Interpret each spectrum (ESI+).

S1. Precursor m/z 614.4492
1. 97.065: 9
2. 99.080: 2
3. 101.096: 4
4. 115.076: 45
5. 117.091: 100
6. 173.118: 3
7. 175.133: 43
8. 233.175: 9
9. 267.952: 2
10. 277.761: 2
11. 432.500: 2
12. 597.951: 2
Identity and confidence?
C30H64NO11+; most likely C30H60O11 as [M+NH4]+. No structure assigned. Estimated probability 0.94. tR 4.6 min.
Possible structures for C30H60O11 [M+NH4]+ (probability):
- CC(O)COC(C)COC(C)COC(C)COC(C)COC(C)COC(C)COC(C)COC(C)COCC1CO1 (in silico), p=14%
- CC(CO)OCC(C)OCC(C)OCC(C)OCC(C)OCC(C)OCC(C)OCC(C)OCC(C)OCC1CO1 (in silico), p=3%
- other, p=83%
Peaks:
- 233.175 C12H25O4+
- 175.133 C9H19O3+
- 117.091 C6H13O2+
- 115.076 C6H11O2+
- 97.065 C6H9O+

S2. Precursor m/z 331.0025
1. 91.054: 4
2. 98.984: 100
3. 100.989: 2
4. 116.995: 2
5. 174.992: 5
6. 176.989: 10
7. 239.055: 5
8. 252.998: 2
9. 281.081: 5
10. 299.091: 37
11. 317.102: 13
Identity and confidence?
No annotation. tR 4.6 min.

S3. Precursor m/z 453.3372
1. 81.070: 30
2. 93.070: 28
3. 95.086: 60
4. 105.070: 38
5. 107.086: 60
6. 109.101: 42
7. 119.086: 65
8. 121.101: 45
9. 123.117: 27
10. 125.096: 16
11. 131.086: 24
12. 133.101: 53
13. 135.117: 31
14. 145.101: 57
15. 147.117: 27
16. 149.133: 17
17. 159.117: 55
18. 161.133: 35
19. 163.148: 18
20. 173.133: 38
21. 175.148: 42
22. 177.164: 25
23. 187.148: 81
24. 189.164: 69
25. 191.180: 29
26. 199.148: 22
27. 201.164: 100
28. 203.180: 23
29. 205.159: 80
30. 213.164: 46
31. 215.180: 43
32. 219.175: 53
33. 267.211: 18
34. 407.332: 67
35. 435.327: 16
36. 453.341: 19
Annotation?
The ion is C30H45O3+. Estimated probability 1.00. tR 4.6 min.
Peaks:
- 453.341 C30H45O3+ precursor
- 435.327 C30H43O2+ (loss of H2O)
- 407.332 C29H43O+ (loss of CH2O2)
- 267.211 C20H27+ (loss of C10H18O3)
- 219.175 C15H23O+
- 215.180 C16H23+
- 213.164 C16H21+
- 205.159 C14H21O+
- 203.180 C15H23+
- 201.164 C15H21+
- 199.148 C15H19+
- 191.180 C14H23+
- 189.164 C14H21+
- 187.148 C14H19+
- 177.164 C13H21+
- 175.148 C13H19+
- 173.133 C13H17+
- 163.148 C12H19+
- 161.133 C12H17+
- 159.117 C12H15+
- 149.133 C11H17+
- 147.117 C11H15+
- 145.101 C11H13+
- 135.117 C10H15+
- 133.101 C10H13+
- 131.086 C10H11+
- 125.096 C8H13O+
- 123.117 C9H15+
- 119.086 C9H11+
- 109.101 C8H13+
- 107.086 C8H11+
- 105.070 C8H9+
- 95.086 C7H11+
- 93.070 C7H9+
- 81.070 C6H9+

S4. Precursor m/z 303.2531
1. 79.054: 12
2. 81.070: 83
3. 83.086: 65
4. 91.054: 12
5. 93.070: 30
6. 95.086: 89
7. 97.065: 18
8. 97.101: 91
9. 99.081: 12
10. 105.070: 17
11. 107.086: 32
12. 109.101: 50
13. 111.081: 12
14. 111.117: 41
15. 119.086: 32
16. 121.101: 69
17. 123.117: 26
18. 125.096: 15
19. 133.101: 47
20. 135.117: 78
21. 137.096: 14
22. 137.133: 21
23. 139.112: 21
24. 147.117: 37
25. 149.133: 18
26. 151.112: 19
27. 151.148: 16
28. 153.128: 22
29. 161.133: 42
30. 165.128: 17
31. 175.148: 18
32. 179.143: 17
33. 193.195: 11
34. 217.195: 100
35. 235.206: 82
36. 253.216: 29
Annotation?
C17H35O4+; most likely C17H34O4 as [M+H]+. No structure assigned. Likely class: Fatty Acyls. Estimated probability 0.99. tR 4.6 min.
Possible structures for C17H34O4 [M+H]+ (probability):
- methyl 10,16-dihydroxyhexadecanoate, COC(=O)CCCCCCCCC(O)CCCCCCO, p=28%
- methyl 9,16-dihydroxyhexadecanoate, COC(=O)CCCCCCCC(O)CCCCCCCO, p=14%
- methyl 7,16-dihydroxyhexadecanoate, COC(=O)CCCCCC(O)CCCCCCCCCO, p=4%
- methyl 8,16-dihydroxyhexadecanoate, COC(=O)CCCCCCC(O)CCCCCCCCO, p=3%
- other, p=51%
Peaks:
- 253.216 C16H29O2+ (loss of CH6O2)
- 235.206 C16H27O+ (loss of CH8O3)
- 217.195 C16H25+ (loss of CH10O4)
- 193.195 C14H25+ (loss of C3H10O4)
- 165.128 C11H17O+ (loss of C6H18O3)
- 161.133 C12H17+ (loss of C5H18O4)
- 153.128 C10H17O+ (loss of C7H18O3)
- 151.148 C11H19+ (loss of C6H16O4)
- 151.112 C10H15O+ (loss of C7H20O3)
- 149.133 C11H17+ (loss of C6H18O4)
- 147.117 C11H15+ (loss of C6H20O4)
- 139.112 C9H15O+ (loss of C8H20O3)
- 137.133 C10H17+ (loss of C7H18O4)
- 137.096 C9H13O+ (loss of C8H22O3)
- 135.117 C10H15+ (loss of C7H20O4)
- 133.101 C10H13+ (loss of C7H22O4)
- 125.096 C8H13O+ (loss of C9H22O3)
- 123.117 C9H15+ (loss of C8H20O4)
- 119.086 C9H11+ (loss of C8H24O4)
- 111.117 C8H15+ (loss of C9H20O4)
- 111.081 C7H11O+ (loss of C10H24O3)
- 109.101 C8H13+ (loss of C9H22O4)
- 107.086 C8H11+ (loss of C9H24O4)
- 105.070 C8H9+ (loss of C9H26O4)
- 99.081 C6H11O+
- 97.101 C7H13+
- 97.065 C6H9O+
- 95.086 C7H11+
- 93.070 C7H9+
- 91.054 C7H7+
- 83.086 C6H11+
- 81.070 C6H9+
- 79.054 C6H7+

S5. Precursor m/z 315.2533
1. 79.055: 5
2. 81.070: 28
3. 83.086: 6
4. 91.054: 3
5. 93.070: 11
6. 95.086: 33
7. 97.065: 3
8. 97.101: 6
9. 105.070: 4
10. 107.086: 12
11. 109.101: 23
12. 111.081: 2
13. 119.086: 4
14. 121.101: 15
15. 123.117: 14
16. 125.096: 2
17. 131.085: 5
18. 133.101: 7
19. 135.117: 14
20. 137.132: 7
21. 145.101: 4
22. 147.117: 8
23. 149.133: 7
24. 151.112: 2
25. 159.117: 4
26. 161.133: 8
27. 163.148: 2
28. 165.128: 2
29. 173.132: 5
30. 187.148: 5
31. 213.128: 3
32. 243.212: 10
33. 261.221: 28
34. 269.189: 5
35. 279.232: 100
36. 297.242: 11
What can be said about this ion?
C18H35O4+; most likely C18H34O4 as [M+H]+. No structure assigned. Estimated probability 0.82. tR 4.7 min.
Possible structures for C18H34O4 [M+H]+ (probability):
- 18-hydroxy-(9,10)-epoxy-octadecanoate, O=C(O)CCCCCCCC1OC1CCCCCCCCO, p=10%
- other, p=90%
Peaks:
- 297.242 C18H33O3+ (loss of H2O)
- 279.232 C18H31O2+ (loss of 2 H2O)
- 261.221 C18H29O+ (loss of 3 H2O)
- 243.212 C18H27+ (loss of H8O4)
- 173.132 C13H17+ (loss of C5H18O4)
- 161.133 C12H17+ (loss of C6H18O4)
- 149.133 C11H17+ (loss of C7H18O4)
- 147.117 C11H15+ (loss of C7H20O4)
- 137.132 C10H17+ (loss of C8H18O4)
- 135.117 C10H15+ (loss of C8H20O4)
- 133.101 C10H13+ (loss of C8H22O4)
- 131.085 C10H11+ (loss of C8H24O4)
- 123.117 C9H15+ (loss of C9H20O4)
- 119.086 C9H11+ (loss of C9H24O4)
- 109.101 C8H13+
- 107.086 C8H11+
- 105.070 C8H9+
- 97.101 C7H13+
- 95.086 C7H11+
- 93.070 C7H9+
- 83.086 C6H11+
- 81.070 C6H9+
- 79.055 C6H7+

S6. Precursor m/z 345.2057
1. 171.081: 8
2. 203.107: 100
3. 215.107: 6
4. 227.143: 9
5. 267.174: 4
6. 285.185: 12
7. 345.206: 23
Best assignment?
C21H29O4+; most likely C21H28O4 as [M+H]+. No structure assigned. Estimated probability 0.99. tR 4.7 min.
Possible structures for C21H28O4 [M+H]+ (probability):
- Methyl 15-hydroxy-7-oxodehydroabietate, COC(=O)C1(C)CCCC2(C)c3ccc(C(C)(C)O)cc3C(=O)CC12, p=38%
- COC(=O)C1(C)CCCC2(C)c3cc(OC)c(C(C)=O)cc3CCC12, p=27%
- COC(=O)C1(C)CCCC2(C)c3cc(O)c(C(C)C)cc3C(=O)CC12, p=5%
- other, p=30%
Peaks:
- 345.206 C21H29O4+ precursor
- 285.185 C19H25O2+ (loss of C2H4O2)
- 227.143 C16H19O+ (loss of C5H10O3)
- 215.107 C14H15O2+ (loss of C7H14O2)
- 203.107 C13H15O2+ (loss of C8H14O2)
- 171.081 C12H11O+ (loss of C9H18O3)

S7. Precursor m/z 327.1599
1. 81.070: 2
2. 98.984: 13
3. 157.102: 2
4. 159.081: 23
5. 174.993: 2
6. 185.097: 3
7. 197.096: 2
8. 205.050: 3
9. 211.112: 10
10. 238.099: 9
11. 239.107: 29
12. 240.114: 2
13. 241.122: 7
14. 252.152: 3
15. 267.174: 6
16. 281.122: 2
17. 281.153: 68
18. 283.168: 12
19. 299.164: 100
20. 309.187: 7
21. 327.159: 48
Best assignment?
The ion is C20H23O4+. Estimated probability 1.00. tR 4.7 min.
Peaks:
- 327.159 C20H23O4+ precursor
- 299.164 C19H23O3+ (loss of CO)
- 283.168 C19H23O2+ (loss of CO2)
- 281.153 C19H21O2+ (loss of CH2O2)
- 241.122 C16H17O2+ (loss of C4H6O2)
- 239.107 C16H15O2+ (loss of C4H8O2)
- 211.112 C15H15O+ (loss of C5H8O3)
- 159.081 C11H11O+ (loss of C9H12O3)

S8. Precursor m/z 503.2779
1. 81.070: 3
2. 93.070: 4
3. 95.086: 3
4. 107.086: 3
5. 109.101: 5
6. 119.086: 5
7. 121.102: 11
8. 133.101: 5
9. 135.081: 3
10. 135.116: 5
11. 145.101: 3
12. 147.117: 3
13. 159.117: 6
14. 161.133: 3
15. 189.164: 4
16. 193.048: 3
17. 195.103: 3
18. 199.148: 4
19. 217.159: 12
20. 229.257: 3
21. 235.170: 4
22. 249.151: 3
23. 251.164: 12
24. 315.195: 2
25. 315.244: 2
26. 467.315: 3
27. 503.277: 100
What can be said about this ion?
The ion is C30H40NaO5+. Another ion of the same compound would help confirm this. Estimated probability 0.97. tR 4.7 min.
Peaks:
- 503.277 C30H40NaO5+ precursor
- 251.164 C15H23O3+
- 235.170 C15H23O2+
- 217.159 C15H21O+
- 199.148 C15H19+
- 195.103 C11H15O3+
- 193.048 C8H10NaO4+
- 189.164 C14H21+
- 161.133 C12H17+
- 159.117 C12H15+
- 147.117 C11H15+
- 145.101 C11H13+
- 135.116 C10H15+
- 135.081 C9H11O+
- 133.101 C10H13+
- 119.086 C9H11+
- 109.101 C8H13+
- 107.086 C8H11+
- 95.086 C7H11+
- 93.070 C7H9+
- 81.070 C6H9+

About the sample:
Organisms in the study include: Pseudomonas, Bacillus, Melon
Mass spectrometer: Q Exactive
Sample: material: soil; treatment: Pseudomonas 1606 and 3610 together
Project: bacterized plants
Keywords: Bacterized plants
